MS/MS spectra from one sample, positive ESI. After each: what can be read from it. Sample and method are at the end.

Spectrum(id="S1", precursor_charge="1+", precursor_mz=381.3120, mz=[72.0808, 95.0854, 131.0855, 145.1004, 187.1114, 229.1939, 257.1893, 328.2625, 346.2740, 363.3007], y=[43, 29, 33, 28, 34, 53, 31, 36, 89, 100], ion=["C4H10N+", "C7H11+", "C10H11+", "C11H13+", "C13H15O+", "", "", "C22H34NO+", "C22H36NO2+", "C22H39N2O2+"])
Call: C22H41N2O3+; most likely C22H40N2O3 as [M+H]+. No structure assigned. Elutes at 4.5 min.
Structure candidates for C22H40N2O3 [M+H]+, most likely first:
CCCCCC(O)C=CC1CCC(=O)C1CCCCC(=O)NCCCCN (in silico) (0.13)
other (0.87)

Spectrum(id="S2", precursor_charge="1+", precursor_mz=237.1231, mz=[92.0497, 106.0650, 117.0694, 119.0723, 134.0963, 152.1064, 153.1098, 162.0906, 180.1013, 191.1184], y=[24, 7, 8, 9, 63, 100, 8, 17, 16, 8], ion=["C6H6N+", "C7H8N+", "C9H9+", "", "C9H12N+", "C9H14NO+", "", "C10H12NO+", "C10H14NO2+", "C11H15N2O+"])
Call: C12H17N2O3+; most likely C12H16N2O3 as [M+H]+. No structure assigned. Likely class: Carboxylic acids and derivatives. Elutes at 4.6 min.
Structure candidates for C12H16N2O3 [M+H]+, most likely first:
CCCCc1ccc(C(=O)NCC(=O)O)nc1 (in silico) (0.22)
other (0.78)

Spectrum(id="S3", precursor_charge="1+", precursor_mz=377.2807, mz=[121.0999, 147.0791, 160.0764, 243.1741, 244.2061, 271.1682, 272.2014, 342.2428, 359.2694, 360.3005], y=[48, 56, 80, 52, 51, 47, 53, 100, 95, 50], ion=["C9H13+", "C10H11O+", "C10H10NO+", "C17H23O+", "C17H26N+", "", "C18H26NO+", "C22H32NO2+", "C22H35N2O2+", ""])
Call: Best ion formula, uncertain: C22H37N2O3+. Elutes at 4.7 min.

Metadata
Sample origin: Mus musculus
Mass spectrometer: maXis
Preparation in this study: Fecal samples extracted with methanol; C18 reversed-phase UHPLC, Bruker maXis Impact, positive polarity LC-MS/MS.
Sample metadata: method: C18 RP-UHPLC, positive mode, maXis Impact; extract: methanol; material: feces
Data set: SEED Mouse Fecal
Repository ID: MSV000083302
